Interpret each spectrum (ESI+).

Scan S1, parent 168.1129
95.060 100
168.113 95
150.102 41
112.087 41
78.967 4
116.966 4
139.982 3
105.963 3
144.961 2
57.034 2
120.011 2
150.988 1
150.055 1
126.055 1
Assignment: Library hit: CCC(=O)NCCc1c[nH]cn1; C8H13N3O; [M+H]+. Isomers are not excluded. tR 190 s.
Peak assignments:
  m/z 57.034 C3H5O+
  m/z 95.060 C5H7N2+ (piece *CCc1c[nH]cn1)
  m/z 112.087 C5H10N3+ (piece *NCCc1c[nH]cn1)
  m/z 150.102 C8H12N3+
  m/z 168.113 precursor

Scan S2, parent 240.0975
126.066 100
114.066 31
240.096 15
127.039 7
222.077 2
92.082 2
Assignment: The ion is C10H14N3O4+. tR 186 s.
Peak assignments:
  m/z 114.066 C4H8N3O+
  m/z 126.066 C5H8N3O+
  m/z 127.039 C6H7O3+
  m/z 240.096 precursor
Candidates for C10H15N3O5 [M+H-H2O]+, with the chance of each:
  0.13 5-Methylcytidine, Cc1cn(C2OC(CO)C(O)C2O)c(=O)nc1N
  0.87 something else

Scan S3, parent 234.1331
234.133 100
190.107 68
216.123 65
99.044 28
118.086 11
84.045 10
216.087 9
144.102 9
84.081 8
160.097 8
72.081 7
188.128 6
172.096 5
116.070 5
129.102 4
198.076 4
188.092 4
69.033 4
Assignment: The ion is C10H20NO5+. tR 155 s.
Peak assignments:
  m/z 69.033 C4H5O+
  m/z 72.081 C4H10N+
  m/z 84.045 C4H6NO+
  m/z 84.081 C5H10N+
  m/z 99.044 C5H7O2+
  m/z 116.070 C5H10NO2+
  m/z 118.086 C5H12NO2+
  m/z 144.102 C7H14NO2+
  m/z 160.097 C7H14NO3+
  m/z 172.096 C8H14NO3+
  m/z 188.092 C8H14NO4+
  m/z 188.128 C9H18NO3+
  m/z 190.107 C8H16NO4+
  m/z 216.123 C10H18NO4+
  m/z 234.133 precursor

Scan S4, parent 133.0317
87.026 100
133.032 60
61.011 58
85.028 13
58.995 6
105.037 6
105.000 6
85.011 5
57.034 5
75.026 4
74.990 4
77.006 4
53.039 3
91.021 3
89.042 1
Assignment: The ion is C5H9O2S+. Class: Lactones. tR 157 s.
Peak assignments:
  m/z 57.034 C3H5O+
  m/z 58.995 C2H3S+
  m/z 61.011 C2H5S+
  m/z 75.026 C3H7S+
  m/z 85.011 C4H5S+
  m/z 85.028 C4H5O2+
  m/z 87.026 C4H7S+
  m/z 105.000 C3H5O2S+
  m/z 105.037 C4H9OS+
  m/z 133.032 precursor

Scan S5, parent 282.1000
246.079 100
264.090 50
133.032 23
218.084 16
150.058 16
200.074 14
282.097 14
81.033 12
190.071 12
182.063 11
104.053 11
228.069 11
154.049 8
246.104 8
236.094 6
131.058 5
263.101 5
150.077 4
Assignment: Likely formula C10H19NO6S ([M+H]+, ion C10H20NO6S+). tR 198 s.
Peak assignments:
  m/z 81.033 C5H5O+
  m/z 104.053 C4H10NS+
  m/z 133.032 C5H9O2S+
  m/z 150.058 C5H12NO2S+
  m/z 154.049 C7H8NO3+
  m/z 182.063 C9H12NOS+
  m/z 190.071 C7H12NO5+
  m/z 200.074 C9H14NO2S+
  m/z 218.084 C9H16NO3S+
  m/z 228.069 C10H14NO3S+
  m/z 236.094 C9H18NO4S+
  m/z 246.079 C10H16NO4S+
  m/z 264.090 C10H18NO5S+
  m/z 282.097 precursor
Candidates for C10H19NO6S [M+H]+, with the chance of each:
  0.06 CSCCC(NC(=O)C(O)CC(O)CO)C(=O)O (in silico)
  0.05 CSCCC(NCC(=O)C(O)C(O)CO)C(=O)O
  0.89 something else

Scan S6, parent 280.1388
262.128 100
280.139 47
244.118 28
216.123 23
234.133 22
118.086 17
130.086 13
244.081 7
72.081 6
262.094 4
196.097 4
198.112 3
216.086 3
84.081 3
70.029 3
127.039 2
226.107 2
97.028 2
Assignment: Likely formula C11H21NO7 ([M+H]+, ion C11H22NO7+). Class: Carboxylic acids and derivatives. tR 152 s.
Peak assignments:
  m/z 72.081 C4H10N+
  m/z 118.086 C5H12NO2+
  m/z 130.086 C6H12NO2+
  m/z 196.097 C10H14NO3+
  m/z 216.123 C10H18NO4+
  m/z 234.133 C10H20NO5+
  m/z 244.118 C11H18NO5+
  m/z 262.128 C11H20NO6+
  m/z 280.139 precursor
Candidates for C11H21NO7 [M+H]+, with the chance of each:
  0.15 N-(1-Deoxy-1-fructosyl)valine, CC(C)C(NCC1(O)OC(CO)C(O)C1O)C(=O)O
  0.08 CC(C)C(NCC(=O)C(O)C(O)C(O)CO)C(=O)O
  0.07 N-(1-deoxy-fructopyranos-1-yl)-valine betaine, CC(C)C(NCC1(O)OCC(O)C(O)C1O)C(=O)O
  0.70 something else

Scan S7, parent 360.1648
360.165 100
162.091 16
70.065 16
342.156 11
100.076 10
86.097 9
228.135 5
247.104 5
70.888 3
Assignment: Ion formula probably C16H26NO8+. tR 162 s.
Peak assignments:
  m/z 70.065 C4H8N+
  m/z 86.097 C5H12N+
  m/z 100.076 C5H10NO+
  m/z 162.091 C10H12NO+
  m/z 342.156 C16H24NO7+
  m/z 360.165 precursor

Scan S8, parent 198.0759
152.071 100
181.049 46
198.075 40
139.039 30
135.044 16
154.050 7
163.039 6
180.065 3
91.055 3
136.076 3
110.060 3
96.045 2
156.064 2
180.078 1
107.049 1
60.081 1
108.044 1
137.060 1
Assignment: C9H11NO4, seen as [M+H]+. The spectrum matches dopa, NC(Cc1ccc(O)c(O)c1)C(=O)O (MSI level 2). Belongs to Organic acids and derivatives > Carboxylic acids and derivatives. tR 160 s.
Peak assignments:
  m/z 96.045 C5H6NO+
  m/z 107.049 C7H7O+
  m/z 135.044 C8H7O2+
  m/z 137.060 C8H9O2+
  m/z 139.039 C7H7O3+
  m/z 152.071 C8H10NO2+
  m/z 154.050 C7H8NO3+
  m/z 163.039 C9H7O3+
  m/z 180.065 C9H10NO3+
  m/z 181.049 C9H9O4+
  m/z 198.075 precursor

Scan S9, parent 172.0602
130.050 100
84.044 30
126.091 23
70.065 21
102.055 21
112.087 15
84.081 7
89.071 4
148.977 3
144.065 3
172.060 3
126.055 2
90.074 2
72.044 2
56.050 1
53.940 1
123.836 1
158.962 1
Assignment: The ion is C7H10NO4+. Class: Carboxylic acids and derivatives. tR 207 s.
Peak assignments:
  m/z 70.065 C4H8N+
  m/z 84.044 C4H6NO+
  m/z 84.081 C5H10N+
  m/z 102.055 C4H8NO2+
  m/z 130.050 C5H8NO3+
  m/z 172.060 precursor

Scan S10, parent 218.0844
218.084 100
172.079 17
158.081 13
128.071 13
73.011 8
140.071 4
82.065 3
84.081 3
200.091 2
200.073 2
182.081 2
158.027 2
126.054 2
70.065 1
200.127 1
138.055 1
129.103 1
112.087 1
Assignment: Likely formula C9H15NO3S ([M+H]+, ion C9H16NO3S+). Class: Carboxylic acids and derivatives. tR 170 s.
Peak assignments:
  m/z 70.065 C4H8N+
  m/z 73.011 C3H5S+
  m/z 82.065 C5H8N+
  m/z 84.081 C5H10N+
  m/z 126.054 C6H8NO2+
  m/z 128.071 C6H10NO2+
  m/z 138.055 C7H8NO2+
  m/z 140.071 C7H10NO2+
  m/z 158.027 C6H8NO2S+
  m/z 158.081 C7H12NO3+
  m/z 172.079 C8H14NOS+
  m/z 182.081 C9H12NO3+
  m/z 200.073 C9H14NO2S+
  m/z 218.084 precursor

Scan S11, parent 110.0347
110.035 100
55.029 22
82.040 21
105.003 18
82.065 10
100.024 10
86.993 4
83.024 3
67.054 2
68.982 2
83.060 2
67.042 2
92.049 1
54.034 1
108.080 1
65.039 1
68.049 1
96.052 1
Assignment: The ion is C4H4N3O+. This ion alone may not settle the call. tR 166 s.
Peak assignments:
  m/z 54.034 C3H4N+
  m/z 55.029 C2H3N2+
  m/z 82.040 C3H4N3+
  m/z 83.024 C3H3N2O+
  m/z 110.035 precursor

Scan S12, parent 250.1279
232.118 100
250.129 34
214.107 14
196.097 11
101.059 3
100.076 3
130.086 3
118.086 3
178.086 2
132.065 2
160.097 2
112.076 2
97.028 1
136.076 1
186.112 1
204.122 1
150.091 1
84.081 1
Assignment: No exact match. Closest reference: a known compound, CCNC(C=O)C(O)C(O)C(O)CO ([M+H]+ 208.1179), shifted by +42.0106 (+C2H2O). Likely C10H19NO6, observed as [M+H]+. The formula is firmer than the structure. tR 152 s.
Peak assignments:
  m/z 84.081 C5H10N+
  m/z 100.076 C5H10NO+
  m/z 112.076 C6H10NO+
  m/z 130.086 C6H12NO2+
  m/z 186.112 C9H16NO3+
  m/z 196.097 C10H14NO3+
  m/z 214.107 C10H16NO4+
  m/z 232.118 C10H18NO5+
  m/z 250.129 precursor

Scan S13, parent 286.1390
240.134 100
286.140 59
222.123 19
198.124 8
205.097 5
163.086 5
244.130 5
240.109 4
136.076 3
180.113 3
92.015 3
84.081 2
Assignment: Likely formula C12H19N3O5 ([M+H]+, ion C12H20N3O5+). Class: Carboxylic acids and derivatives. tR 188 s.
Peak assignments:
  m/z 163.086 C9H11N2O+
  m/z 198.124 C9H16N3O2+
  m/z 205.097 C11H13N2O2+
  m/z 222.123 C11H16N3O2+
  m/z 240.134 C11H18N3O3+
  m/z 286.140 precursor

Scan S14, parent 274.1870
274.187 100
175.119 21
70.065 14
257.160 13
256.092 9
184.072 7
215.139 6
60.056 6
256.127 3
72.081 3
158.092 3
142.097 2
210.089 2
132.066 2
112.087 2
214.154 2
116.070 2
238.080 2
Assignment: C11H24N5O3+ fits the precursor and fragments; [M+H]+ of C11H23N5O3. Structure not assigned. tR 153 s.
Peak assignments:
  m/z 70.065 C4H8N+
  m/z 72.081 C4H10N+
  m/z 112.087 C5H10N3+
  m/z 116.070 C5H10NO2+
  m/z 132.066 C5H10NO3+
  m/z 142.097 C6H12N3O+
  m/z 158.092 C6H12N3O2+
  m/z 175.119 C6H15N4O2+
  m/z 214.154 C10H20N3O2+
  m/z 215.139 C10H19N2O3+
  m/z 257.160 C11H21N4O3+
  m/z 274.187 precursor

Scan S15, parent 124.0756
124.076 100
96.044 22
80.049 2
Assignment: Likely formula C7H9NO ([M+H]+, ion C7H10NO+). tR 164 s.
Peak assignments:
  m/z 80.049 C5H6N+
  m/z 96.044 C5H6NO+
  m/z 124.076 precursor

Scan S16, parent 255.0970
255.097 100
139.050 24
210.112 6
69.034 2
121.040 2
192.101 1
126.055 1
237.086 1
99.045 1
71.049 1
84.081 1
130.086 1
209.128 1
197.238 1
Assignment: Ion formula probably C11H15N2O5+. This ion alone may not settle the call. tR 181 s.
Peak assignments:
  m/z 69.034 C4H5O+
  m/z 121.040 C6H5N2O+
  m/z 126.055 C6H8NO2+
  m/z 139.050 C6H7N2O2+
  m/z 237.086 C11H13N2O4+
  m/z 255.097 precursor

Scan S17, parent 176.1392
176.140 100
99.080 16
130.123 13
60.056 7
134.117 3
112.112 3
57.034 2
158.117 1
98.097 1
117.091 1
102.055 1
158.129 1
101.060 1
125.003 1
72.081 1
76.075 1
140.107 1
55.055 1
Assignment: Likely formula C7H17N3O2 ([M+H]+, ion C7H18N3O2+). Class: Organonitrogen compounds. tR 168 s.
Peak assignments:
  m/z 55.055 C4H7+
  m/z 57.034 C3H5O+
  m/z 72.081 C4H10N+
  m/z 76.075 C3H10NO+
  m/z 98.097 C6H12N+
  m/z 99.080 C6H11O+
  m/z 101.060 C5H9O2+
  m/z 102.055 C4H8NO2+
  m/z 117.091 C6H13O2+
  m/z 134.117 C6H16NO2+
  m/z 158.129 C7H16N3O+
  m/z 176.140 precursor

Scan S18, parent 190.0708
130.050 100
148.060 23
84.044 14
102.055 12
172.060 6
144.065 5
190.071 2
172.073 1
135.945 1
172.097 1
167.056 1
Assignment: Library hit: N-acetyl-dl-glutamic acid; C7H11NO5; [M+H]+; CC(O)=NC(CCC(=O)O)C(=O)O. A positional isomer or stereoisomer could give the same spectrum. Belongs to Carboxylic acids and derivatives. tR 211 s.
Peak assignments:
  m/z 84.044 C4H6NO+
  m/z 102.055 C4H8NO2+
  m/z 130.050 C5H8NO3+ (piece *CC(N=C(C)O)C(=O)O)
  m/z 144.065 C6H10NO3+
  m/z 148.060 C5H10NO4+
  m/z 172.060 C7H10NO4+
  m/z 190.071 precursor

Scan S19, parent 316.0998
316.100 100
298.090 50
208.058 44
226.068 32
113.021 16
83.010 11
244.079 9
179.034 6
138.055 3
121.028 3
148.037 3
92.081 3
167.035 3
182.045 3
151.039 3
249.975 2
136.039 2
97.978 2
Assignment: Level 3: C11H19NO8 | [M+Na]+ | N-Acetylmuramic Acid or isomer | CC(=O)NC1C(O)OC(CO)C(O)C1OC(C)C(=O)O. (Organic oxygen compounds / Organooxygen compounds). tR 177 s.
Peak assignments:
  m/z 83.010 C2H4NaO2+
  m/z 113.021 C3H6NaO3+
  m/z 138.055 C7H8NO2+
  m/z 148.037 C6H7NNaO2+
  m/z 167.035 C8H7O4+
  m/z 208.058 C8H11NNaO4+
  m/z 226.068 C8H13NNaO5+
  m/z 244.079 C8H15NNaO6+
  m/z 298.090 C11H17NNaO7+
  m/z 316.100 precursor

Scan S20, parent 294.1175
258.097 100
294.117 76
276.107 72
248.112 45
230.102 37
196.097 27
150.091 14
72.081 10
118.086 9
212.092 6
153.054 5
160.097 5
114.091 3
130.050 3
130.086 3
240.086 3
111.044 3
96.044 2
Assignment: Likely formula C11H19NO8 ([M+H]+, ion C11H20NO8+). Class: Carboxylic acids and derivatives. tR 154 s.
Peak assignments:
  m/z 72.081 C4H10N+
  m/z 118.086 C5H12NO2+
  m/z 150.091 C9H12NO+
  m/z 153.054 C8H9O3+
  m/z 160.097 C7H14NO3+
  m/z 196.097 C10H14NO3+
  m/z 212.092 C10H14NO4+
  m/z 230.102 C10H16NO5+
  m/z 248.112 C10H18NO6+
  m/z 258.097 C11H16NO6+
  m/z 276.107 C11H18NO7+
  m/z 294.117 precursor
Candidates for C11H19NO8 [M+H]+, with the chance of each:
  0.22 CC(C)C(NC(=O)C1OC(O)C(O)C(O)C1O)C(=O)O (in silico)
  0.78 something else

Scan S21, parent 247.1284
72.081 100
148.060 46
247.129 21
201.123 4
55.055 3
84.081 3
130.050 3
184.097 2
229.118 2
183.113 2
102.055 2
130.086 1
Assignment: Neutral formula C10H18N2O5 ([M+H]+); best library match Val-Glu, SMILES C(=O)(O)CCC(NC(=O)C(N)C(C)C)C(=O)O. (Organic acids and derivatives > Carboxylic acids and derivatives). tR 159 s.
Peak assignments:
  m/z 55.055 C4H7+
  m/z 72.081 C4H10N+ valine immonium
  m/z 102.055 C4H8NO2+
  m/z 130.050 C5H8NO3+
  m/z 148.060 C5H10NO4+ (piece *NC(CCC(=O)O)C(=O)O)
  m/z 247.129 precursor

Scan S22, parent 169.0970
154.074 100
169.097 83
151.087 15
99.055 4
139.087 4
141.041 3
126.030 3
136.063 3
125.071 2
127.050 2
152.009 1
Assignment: The ion is C8H13N2O2+. tR 156 s.
Peak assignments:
  m/z 99.055 C4H7N2O+
  m/z 139.087 C7H11N2O+
  m/z 151.087 C8H11N2O+
  m/z 154.074 C7H10N2O2+•
  m/z 169.097 precursor

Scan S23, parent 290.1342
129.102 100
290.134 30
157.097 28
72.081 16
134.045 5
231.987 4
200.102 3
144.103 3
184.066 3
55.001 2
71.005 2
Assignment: Likely formula C11H19N3O6 ([M+H]+, ion C11H20N3O6+). tR 210 s.
Peak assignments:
  m/z 72.081 C4H10N+
  m/z 129.102 C6H13N2O+
  m/z 134.045 C4H8NO4+
  m/z 157.097 C7H13N2O2+
  m/z 290.134 precursor
Candidates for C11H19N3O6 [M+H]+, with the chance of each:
  0.50 Val-Gly-Asp, CC(C)C(N)C(=O)NCC(=O)NC(CC(=O)O)C(=O)O
  0.50 something else

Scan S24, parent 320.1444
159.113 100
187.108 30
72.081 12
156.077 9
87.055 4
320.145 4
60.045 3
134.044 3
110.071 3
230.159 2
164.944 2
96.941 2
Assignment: Likely formula C12H21N3O7 ([M+H]+, ion C12H22N3O7+). tR 198 s.
Peak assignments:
  m/z 72.081 C4H10N+
  m/z 87.055 C3H7N2O+
  m/z 156.077 C6H10N3O2+
  m/z 159.113 C7H15N2O2+
  m/z 187.108 C8H15N2O3+
  m/z 320.145 precursor
Candidates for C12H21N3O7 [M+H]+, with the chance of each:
  0.44 Ser-Val-Asp, CC(C)C(NC(=O)C(N)CO)C(=O)NC(CC(=O)O)C(=O)O
  0.56 something else

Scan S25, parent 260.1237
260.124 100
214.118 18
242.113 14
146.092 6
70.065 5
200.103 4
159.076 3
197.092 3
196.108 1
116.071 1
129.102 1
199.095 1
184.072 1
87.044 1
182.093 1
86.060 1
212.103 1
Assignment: Likely formula C10H17N3O5 ([M+H]+, ion C10H18N3O5+). tR 158 s.
Peak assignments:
  m/z 70.065 C4H8N+
  m/z 116.071 C5H10NO2+
  m/z 129.102 C6H13N2O+
  m/z 146.092 C5H12N3O2+
  m/z 159.076 C6H11N2O3+
  m/z 184.072 C7H10N3O3+
  m/z 196.108 C9H14N3O2+
  m/z 197.092 C9H13N2O3+
  m/z 200.103 C8H14N3O3+
  m/z 214.118 C9H16N3O3+
  m/z 242.113 C10H16N3O4+
  m/z 260.124 precursor
Candidates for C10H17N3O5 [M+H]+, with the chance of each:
  0.19 Linatine, NC(CCC(=O)NN1CCCC1C(=O)O)C(=O)O
  0.81 something else

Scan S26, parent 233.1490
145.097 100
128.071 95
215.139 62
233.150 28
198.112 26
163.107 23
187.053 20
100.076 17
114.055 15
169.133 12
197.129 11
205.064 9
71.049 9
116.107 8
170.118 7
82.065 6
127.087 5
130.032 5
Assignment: The ion is C10H21N2O4+. Class: Carboxylic acids and derivatives. tR 208 s.
Peak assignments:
  m/z 71.049 C4H7O+
  m/z 82.065 C5H8N+
  m/z 100.076 C5H10NO+
  m/z 114.055 C5H8NO2+
  m/z 116.107 C6H14NO+
  m/z 127.087 C6H11N2O+
  m/z 128.071 C6H10NO2+
  m/z 145.097 C6H13N2O2+
  m/z 163.107 C6H15N2O3+
  m/z 169.133 C9H17N2O+
  m/z 170.118 C9H16NO2+
  m/z 197.129 C10H17N2O2+
  m/z 198.112 C10H16NO3+
  m/z 215.139 C10H19N2O3+
  m/z 233.150 precursor

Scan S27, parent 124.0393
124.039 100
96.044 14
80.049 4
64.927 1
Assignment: Likely formula C6H5NO2 ([M+H]+, ion C6H6NO2+). tR 169 s.
Peak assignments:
  m/z 80.049 C5H6N+
  m/z 96.044 C5H6NO+
  m/z 124.039 precursor
Candidates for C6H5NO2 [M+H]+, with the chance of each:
  0.41 nicotinic acid, O=C(O)c1cccnc1
  0.18 Isonicotinic acid, O=C(O)c1ccncc1
  0.05 Picolinic acid, O=C(O)c1ccccn1
  0.36 something else

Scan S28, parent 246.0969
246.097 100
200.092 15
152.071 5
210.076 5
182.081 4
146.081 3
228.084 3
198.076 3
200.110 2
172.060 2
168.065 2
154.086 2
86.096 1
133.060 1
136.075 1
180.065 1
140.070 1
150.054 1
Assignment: Likely formula C10H15NO6 ([M+H]+, ion C10H16NO6+). Class: Carboxylic acids and derivatives. tR 175 s.
Peak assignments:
  m/z 86.096 C5H12N+
  m/z 136.075 C8H10NO+
  m/z 140.070 C7H10NO2+
  m/z 146.081 C6H12NO3+
  m/z 150.054 C8H8NO2+
  m/z 152.071 C8H10NO2+
  m/z 154.086 C8H12NO2+
  m/z 168.065 C8H10NO3+
  m/z 172.060 C7H10NO4+
  m/z 180.065 C9H10NO3+
  m/z 182.081 C9H12NO3+
  m/z 198.076 C9H12NO4+
  m/z 200.092 C9H14NO4+
  m/z 210.076 C10H12NO4+
  m/z 246.097 precursor
Candidates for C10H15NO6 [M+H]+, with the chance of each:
  0.32 Mycosporine glycine, COC1=C(NCC(=O)O)CC(O)(CO)CC1=O
  0.68 something else

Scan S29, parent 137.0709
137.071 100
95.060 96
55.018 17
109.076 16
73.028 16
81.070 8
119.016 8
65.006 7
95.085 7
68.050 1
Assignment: The ion is C7H9N2O+. tR 157 s.
Peak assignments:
  m/z 55.018 C3H3O+
  m/z 81.070 C6H9+
  m/z 95.060 C5H7N2+
  m/z 109.076 C6H9N2+
  m/z 137.071 precursor

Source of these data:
Source: Homo sapiens
This injection: method: LC-MS/MS positive, data-dependent MS2 setting IE0; material: stool; extract: wet; treatment: omnivore diet
Project: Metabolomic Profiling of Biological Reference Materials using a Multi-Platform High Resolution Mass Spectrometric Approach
Tags: Metabolomics, Biofluid
